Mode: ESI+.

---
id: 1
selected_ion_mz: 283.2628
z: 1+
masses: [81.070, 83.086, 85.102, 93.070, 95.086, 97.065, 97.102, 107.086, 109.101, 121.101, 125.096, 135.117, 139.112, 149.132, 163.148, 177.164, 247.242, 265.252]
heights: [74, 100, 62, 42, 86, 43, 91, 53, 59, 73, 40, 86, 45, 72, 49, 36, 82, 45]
Composition C18H35O2+; not identified further. RT 328 s.
Fragment ions: 81.070: C6H9+; 83.086: C6H11+; 85.102: C6H13+; 93.070: C7H9+; 95.086: C7H11+; 97.065: C6H9O+; 97.102: C7H13+; 107.086: C8H11+; 109.101: C8H13+; 121.101: C9H13+; 135.117: C10H15+; 139.112: C9H15O+; 149.132: C11H17+; 247.242: C18H31+ (loss of 2 H2O); 265.252: C18H33O+ (loss of H2O)

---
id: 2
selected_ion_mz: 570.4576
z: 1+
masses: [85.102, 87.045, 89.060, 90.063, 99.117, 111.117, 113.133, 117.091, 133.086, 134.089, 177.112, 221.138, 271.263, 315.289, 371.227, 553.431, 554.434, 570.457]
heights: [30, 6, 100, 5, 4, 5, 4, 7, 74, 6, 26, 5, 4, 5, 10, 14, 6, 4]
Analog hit: Polidocanol | CCCCCCCCCCCCOCCOCCOCCOCCOCCOCCOCCOCCOCCO | [M+NH4]+ | delta -30.0106 | -CH2O. So [M+NH4]+ of C29H60O9. The formula is firmer than the structure. RT 330 s.
Fragment ions: 85.102: C6H13+; 87.045: C4H7O2+; 89.060: C4H9O2+; 99.117: C7H15+; 111.117: C8H15+; 113.133: C8H17+; 117.091: C6H13O2+; 133.086: C6H13O3+; 177.112: C8H17O4+; 221.138: C10H21O5+; 271.263: C17H35O2+; 371.227: C16H35O9+; 553.431: C29H61O9+ (loss of NH3); 570.457: precursor

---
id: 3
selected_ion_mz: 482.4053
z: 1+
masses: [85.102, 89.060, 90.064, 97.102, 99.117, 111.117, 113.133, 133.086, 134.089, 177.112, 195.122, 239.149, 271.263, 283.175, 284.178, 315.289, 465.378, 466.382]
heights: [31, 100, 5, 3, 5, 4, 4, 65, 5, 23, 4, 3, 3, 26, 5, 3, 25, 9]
Likely formula C25H52O7 ([M+NH4]+, ion C25H56NO7+). Likely class: Organooxygen compounds. RT 332 s.
Candidates for C25H52O7 [M+NH4]+, with the chance of each: CCCCCCCCCCCCCOCCOCCOCCOCCOCCOCCO 30%; CC(C)CCCCCCCCCCOCCOCCOCCOCCOCCOCCO 9%; not listed 61%
Fragment ions: 85.102: C6H13+; 99.117: C7H15+; 111.117: C8H15+; 113.133: C8H17+; 195.122: C8H19O5+; 283.175: C12H27O7+; 465.378: C25H53O7+ (loss of NH3)

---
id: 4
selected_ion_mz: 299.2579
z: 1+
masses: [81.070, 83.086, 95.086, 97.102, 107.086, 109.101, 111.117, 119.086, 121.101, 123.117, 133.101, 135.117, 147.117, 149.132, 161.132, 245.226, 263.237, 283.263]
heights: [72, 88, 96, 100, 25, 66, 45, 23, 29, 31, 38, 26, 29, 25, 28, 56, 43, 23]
Composition C18H35O3+; not identified further. RT 337 s.
Fragment ions: 81.070: C6H9+; 83.086: C6H11+; 95.086: C7H11+; 97.102: C7H13+; 107.086: C8H11+; 109.101: C8H13+; 111.117: C8H15+; 119.086: C9H11+; 121.101: C9H13+; 123.117: C9H15+; 133.101: C10H13+; 135.117: C10H15+; 147.117: C11H15+; 149.132: C11H17+; 161.132: C12H17+; 245.226: C18H29+ (loss of 3 H2O); 263.237: C18H31O+ (loss of 2 H2O)

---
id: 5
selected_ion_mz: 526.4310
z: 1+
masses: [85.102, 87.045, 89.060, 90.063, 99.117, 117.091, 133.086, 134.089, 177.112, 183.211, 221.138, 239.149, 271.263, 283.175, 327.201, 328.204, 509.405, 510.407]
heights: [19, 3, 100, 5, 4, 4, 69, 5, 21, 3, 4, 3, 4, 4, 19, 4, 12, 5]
Likely formula C27H56O8 ([M+NH4]+, ion C27H60NO8+). RT 337 s.
Candidates for C27H56O8 [M+NH4]+, with the chance of each: CCCCCCCCCCCCCOCCOCCOCCOCCOCCOCCOCCO 19%; CCCCCCCCCCCC(C)OCCOCCOCCOCCOCCOCCOCCO (in silico) 10%; not listed 71%
Fragment ions: 85.102: C6H13+; 327.201: C14H31O8+; 509.405: C27H57O8+ (loss of NH3)

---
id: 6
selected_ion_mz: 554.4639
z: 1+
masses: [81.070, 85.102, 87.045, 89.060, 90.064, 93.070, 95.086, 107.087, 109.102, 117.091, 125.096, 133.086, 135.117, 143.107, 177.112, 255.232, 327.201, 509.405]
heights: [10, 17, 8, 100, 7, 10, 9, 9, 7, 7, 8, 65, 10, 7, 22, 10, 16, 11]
Likely formula C29H60O8 ([M+NH4]+, ion C29H64NO8+). RT 339 s.
Candidates for C29H60O8 [M+NH4]+, with the chance of each: CCCCCCCCCCCCCCCOCCOCCOCCOCCOCCOCCOCCO 48%; not listed 52%
Fragment ions: 81.070: C6H9+; 85.102: C6H13+; 87.045: C4H7O2+; 93.070: C7H9+; 95.086: C7H11+; 109.102: C8H13+; 117.091: C6H13O2+; 135.117: C10H15+; 143.107: C8H15O2+; 255.232: C16H31O2+; 327.201: C14H31O8+; 509.405: C27H57O8+ (loss of C2H7N)

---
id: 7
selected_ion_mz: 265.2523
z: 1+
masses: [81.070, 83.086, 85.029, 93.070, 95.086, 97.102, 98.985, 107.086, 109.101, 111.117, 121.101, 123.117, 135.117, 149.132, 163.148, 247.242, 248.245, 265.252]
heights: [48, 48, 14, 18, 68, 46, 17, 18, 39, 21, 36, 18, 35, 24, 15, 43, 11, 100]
Composition C18H33O+; not identified further. RT 339 s.
Fragment ions: 81.070: C6H9+; 83.086: C6H11+; 93.070: C7H9+; 95.086: C7H11+; 97.102: C7H13+; 107.086: C8H11+; 109.101: C8H13+; 111.117: C8H15+; 121.101: C9H13+; 123.117: C9H15+; 135.117: C10H15+; 149.132: C11H17+; 163.148: C12H19+; 247.242: C18H31+ (loss of H2O); 265.252: precursor

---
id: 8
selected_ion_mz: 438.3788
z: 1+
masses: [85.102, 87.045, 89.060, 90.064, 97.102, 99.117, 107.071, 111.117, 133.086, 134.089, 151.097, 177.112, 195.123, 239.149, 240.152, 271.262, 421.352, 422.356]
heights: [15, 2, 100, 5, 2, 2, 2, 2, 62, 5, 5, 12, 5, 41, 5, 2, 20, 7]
Likely formula C23H48O6 ([M+NH4]+, ion C23H52NO6+). RT 340 s.
Candidates for C23H48O6 [M+NH4]+, with the chance of each: 2-[2-[2-[2-(2-tridecoxyethoxy)ethoxy]ethoxy]ethoxy]ethanol, CCCCCCCCCCCCCOCCOCCOCCOCCOCCO 30%; not listed 70%
Fragment ions: 85.102: C6H13+; 151.097: C6H15O4+; 195.123: C8H19O5+; 239.149: C10H23O6+; 421.352: C23H49O6+ (loss of NH3)

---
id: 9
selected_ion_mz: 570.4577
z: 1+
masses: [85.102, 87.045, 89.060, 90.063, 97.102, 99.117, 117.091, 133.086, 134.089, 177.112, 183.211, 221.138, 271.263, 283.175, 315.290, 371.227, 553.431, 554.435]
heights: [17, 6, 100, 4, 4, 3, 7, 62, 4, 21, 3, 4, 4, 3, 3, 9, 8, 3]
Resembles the [M+NH4]+ spectrum of Polidocanol (CCCCCCCCCCCCOCCOCCOCCOCCOCCOCCOCCOCCOCCO, m/z 600.4681); the precursor differs by -CH2O. So [M+NH4]+ of C29H60O9. Treat the relationship as a lead only. RT 341 s.
Fragment ions: 85.102: C6H13+; 87.045: C4H7O2+; 89.060: C4H9O2+; 97.102: C7H13+; 99.117: C7H15+; 117.091: C6H13O2+; 133.086: C6H13O3+; 177.112: C8H17O4+; 183.211: C13H27+; 221.138: C10H21O5+; 271.263: C17H35O2+; 283.175: C12H27O7+; 371.227: C16H35O9+; 553.431: C29H61O9+ (loss of NH3)

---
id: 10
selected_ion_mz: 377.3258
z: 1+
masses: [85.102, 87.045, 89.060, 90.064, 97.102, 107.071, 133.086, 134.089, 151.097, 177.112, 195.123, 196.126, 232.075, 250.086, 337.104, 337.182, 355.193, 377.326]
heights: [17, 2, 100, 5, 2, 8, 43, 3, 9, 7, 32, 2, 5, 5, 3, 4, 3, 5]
Likely formula C21H44O5 ([M+H]+, ion C21H45O5+). Likely class: Organooxygen compounds. RT 341 s.
Candidates for C21H44O5 [M+H]+, with the chance of each: 2-[2-[2-(2-tridecoxyethoxy)ethoxy]ethoxy]ethanol, CCCCCCCCCCCCCOCCOCCOCCOCCO 43%; 2-[2-[2-[2-(11-methyldodecoxy)ethoxy]ethoxy]ethoxy]ethanol, CC(C)CCCCCCCCCCOCCOCCOCCOCCO 5%; not listed 52%
Fragment ions: 85.102: C6H13+; 107.071: C4H11O3+; 151.097: C6H15O4+; 195.123: C8H19O5+; 377.326: precursor

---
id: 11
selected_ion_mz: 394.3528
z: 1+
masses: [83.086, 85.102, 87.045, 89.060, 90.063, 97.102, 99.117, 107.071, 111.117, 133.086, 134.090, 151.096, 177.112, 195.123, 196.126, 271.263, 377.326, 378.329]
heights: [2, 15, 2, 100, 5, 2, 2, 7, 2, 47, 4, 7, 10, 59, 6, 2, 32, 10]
Likely formula C21H44O5 ([M+NH4]+, ion C21H48NO5+). Likely class: Organooxygen compounds. RT 342 s.
Candidates for C21H44O5 [M+NH4]+, with the chance of each: 2-[2-[2-(2-tridecoxyethoxy)ethoxy]ethoxy]ethanol, CCCCCCCCCCCCCOCCOCCOCCOCCO 30%; 2-[2-[2-[2-(11-methyldodecoxy)ethoxy]ethoxy]ethoxy]ethanol, CC(C)CCCCCCCCCCOCCOCCOCCOCCO 5%; not listed 65%
Fragment ions: 85.102: C6H13+; 107.071: C4H11O3+; 151.096: C6H15O4+; 195.123: C8H19O5+; 377.326: C21H45O5+ (loss of NH3)

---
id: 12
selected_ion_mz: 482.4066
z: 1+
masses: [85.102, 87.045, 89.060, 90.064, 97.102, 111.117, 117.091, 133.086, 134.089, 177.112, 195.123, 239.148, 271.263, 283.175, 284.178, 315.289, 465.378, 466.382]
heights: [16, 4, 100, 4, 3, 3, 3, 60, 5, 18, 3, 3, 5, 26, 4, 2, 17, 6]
Likely formula C25H52O7 ([M+NH4]+, ion C25H56NO7+). Likely class: Organooxygen compounds. RT 343 s.
Candidates for C25H52O7 [M+NH4]+, with the chance of each: CCCCCCCCCCCCCOCCOCCOCCOCCOCCOCCO 30%; CC(C)CCCCCCCCCCOCCOCCOCCOCCOCCOCCO 12%; not listed 58%
Fragment ions: 85.102: C6H13+; 283.175: C12H27O7+; 465.378: C25H53O7+ (loss of NH3)

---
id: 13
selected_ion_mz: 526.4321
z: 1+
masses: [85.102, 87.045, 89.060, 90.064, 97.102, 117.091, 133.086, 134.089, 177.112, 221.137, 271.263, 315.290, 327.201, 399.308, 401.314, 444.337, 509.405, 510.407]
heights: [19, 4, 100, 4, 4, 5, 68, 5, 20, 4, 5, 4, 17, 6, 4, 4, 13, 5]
Likely formula C27H56O8 ([M+NH4]+, ion C27H60NO8+). RT 343 s.
Candidates for C27H56O8 [M+NH4]+, with the chance of each: CCCCCCCCCCCCCOCCOCCOCCOCCOCCOCCOCCO 19%; CCCCCCCCCCCC(C)OCCOCCOCCOCCOCCOCCOCCO (in silico) 10%; not listed 71%
Fragment ions: 85.102: C6H13+; 97.102: C7H13+; 117.091: C6H13O2+; 271.263: C17H35O2+; 327.201: C14H31O8+; 509.405: C27H57O8+ (loss of NH3)

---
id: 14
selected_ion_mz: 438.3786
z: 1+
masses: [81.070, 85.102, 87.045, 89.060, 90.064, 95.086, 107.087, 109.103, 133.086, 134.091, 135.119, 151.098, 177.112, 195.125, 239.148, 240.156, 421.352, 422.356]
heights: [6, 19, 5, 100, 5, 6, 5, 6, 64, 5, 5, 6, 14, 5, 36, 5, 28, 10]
Likely formula C23H48O6 ([M+NH4]+, ion C23H52NO6+). RT 347 s.
Candidates for C23H48O6 [M+NH4]+, with the chance of each: 2-[2-[2-[2-(2-tridecoxyethoxy)ethoxy]ethoxy]ethoxy]ethanol, CCCCCCCCCCCCCOCCOCCOCCOCCOCCO 30%; not listed 70%
Fragment ions: 81.070: C6H9+; 85.102: C6H13+; 87.045: C4H7O2+; 95.086: C7H11+; 239.148: C10H23O6+; 421.352: C23H49O6+ (loss of NH3)

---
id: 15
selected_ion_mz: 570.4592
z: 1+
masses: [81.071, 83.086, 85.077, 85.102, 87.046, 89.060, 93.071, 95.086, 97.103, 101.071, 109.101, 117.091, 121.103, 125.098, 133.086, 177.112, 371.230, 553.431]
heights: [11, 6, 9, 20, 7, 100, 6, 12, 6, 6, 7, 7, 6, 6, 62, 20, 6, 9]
Likely formula C29H60O9 ([M+NH4]+, ion C29H64NO9+). Likely class: Organooxygen compounds. RT 350 s.
Candidates for C29H60O9 [M+NH4]+, with the chance of each: CCCCCCCCCCCCCOCCOCCOCCOCCOCCOCCOCCOCCO 30%; CC(C)CCCCCCCCCCOCCOCCOCCOCCOCCOCCOCCOCCO 7%; not listed 63%
Fragment ions: 81.071: C6H9+; 83.086: C6H11+; 85.102: C6H13+; 89.060: C4H9O2+; 95.086: C7H11+; 109.101: C8H13+; 117.091: C6H13O2+; 133.086: C6H13O3+; 177.112: C8H17O4+; 553.431: C29H61O9+ (loss of NH3)

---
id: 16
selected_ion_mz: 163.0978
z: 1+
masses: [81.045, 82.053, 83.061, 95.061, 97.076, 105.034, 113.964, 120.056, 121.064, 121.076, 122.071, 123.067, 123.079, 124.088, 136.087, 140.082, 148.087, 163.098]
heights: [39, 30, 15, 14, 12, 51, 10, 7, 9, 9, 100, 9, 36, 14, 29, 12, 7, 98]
Composition C8H11N4+; not identified further. RT 353 s.
Fragment ions: 81.045: C4H5N2+ (loss of C4H6N2); 83.061: C4H7N2+ (loss of C4H4N2); 95.061: C5H7N2+ (loss of C3H4N2); 97.076: C5H9N2+ (loss of C3H2N2); 120.056: C6H6N3+ (loss of C2H5N); 121.076: C7H9N2+ (loss of CH2N2); 122.071: C6H8N3+ (loss of C2H3N); 124.088: C6H10N3+ (loss of C2HN); 136.087: C7H10N3+ (loss of HCN); 163.098: precursor

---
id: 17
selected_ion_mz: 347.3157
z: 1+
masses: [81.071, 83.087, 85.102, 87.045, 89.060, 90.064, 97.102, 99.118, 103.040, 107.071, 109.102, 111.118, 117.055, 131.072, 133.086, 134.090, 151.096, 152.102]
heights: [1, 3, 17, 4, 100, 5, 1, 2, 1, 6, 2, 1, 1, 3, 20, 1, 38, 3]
Composition C20H43O4+; not identified further. Likely class: Organooxygen compounds. RT 356 s.
Fragment ions: 85.102: C6H13+; 107.071: C4H11O3+; 151.096: C6H15O4+

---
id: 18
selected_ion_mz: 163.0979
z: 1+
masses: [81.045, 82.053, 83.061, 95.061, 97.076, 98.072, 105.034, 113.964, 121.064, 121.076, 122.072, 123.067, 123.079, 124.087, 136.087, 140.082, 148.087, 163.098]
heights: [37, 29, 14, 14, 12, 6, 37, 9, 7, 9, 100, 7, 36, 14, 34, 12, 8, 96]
Composition C8H11N4+; not identified further. RT 359 s.
Fragment ions: 81.045: C4H5N2+ (loss of C4H6N2); 83.061: C4H7N2+ (loss of C4H4N2); 95.061: C5H7N2+ (loss of C3H4N2); 97.076: C5H9N2+ (loss of C3H2N2); 98.072: C4H8N3+ (loss of C4H3N); 121.076: C7H9N2+ (loss of CH2N2); 122.072: C6H8N3+ (loss of C2H3N); 124.087: C6H10N3+ (loss of C2HN); 136.087: C7H10N3+ (loss of HCN); 163.098: precursor

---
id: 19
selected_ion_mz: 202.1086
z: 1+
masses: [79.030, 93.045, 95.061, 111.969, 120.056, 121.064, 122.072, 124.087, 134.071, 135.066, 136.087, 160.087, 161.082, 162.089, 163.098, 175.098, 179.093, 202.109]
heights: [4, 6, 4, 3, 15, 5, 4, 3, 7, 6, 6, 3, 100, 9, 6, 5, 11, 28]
Composition C10H12N5+; not identified further. RT 360 s.
Fragment ions: 79.030: C4H3N2+; 93.045: C5H5N2+; 95.061: C5H7N2+; 120.056: C6H6N3+ (loss of C4H6N2); 122.072: C6H8N3+ (loss of C4H4N2); 134.071: C7H8N3+ (loss of C3H4N2); 135.066: C6H7N4+ (loss of C4H5N); 136.087: C7H10N3+ (loss of C3H2N2); 161.082: C8H9N4+ (loss of C2H3N); 163.098: C8H11N4+ (loss of C2HN); 175.098: C9H11N4+ (loss of HCN); 202.109: precursor

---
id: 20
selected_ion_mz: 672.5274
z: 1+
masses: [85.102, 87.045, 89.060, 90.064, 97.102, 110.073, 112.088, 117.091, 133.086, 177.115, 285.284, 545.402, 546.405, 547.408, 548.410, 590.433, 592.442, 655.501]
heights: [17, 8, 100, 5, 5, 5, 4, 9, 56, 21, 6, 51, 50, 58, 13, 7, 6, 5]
Composition C34H74NO11+; not identified further. RT 363 s.
Fragment ions: 85.102: C6H13+; 87.045: C4H7O2+; 89.060: C4H9O2+; 97.102: C7H13+; 117.091: C6H13O2+; 133.086: C6H13O3+; 177.115: C11H15NO+•; 592.442: C31H62NO9+ (loss of C3H12O2); 655.501: C34H71O11+ (loss of NH3)

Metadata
Listed for the study as a whole: Homo sapiens, environmental samples
MS platform: Orbitrap (Q-Exactive)
Study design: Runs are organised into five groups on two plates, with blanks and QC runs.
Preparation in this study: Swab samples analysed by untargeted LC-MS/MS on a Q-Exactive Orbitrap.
Material: swab
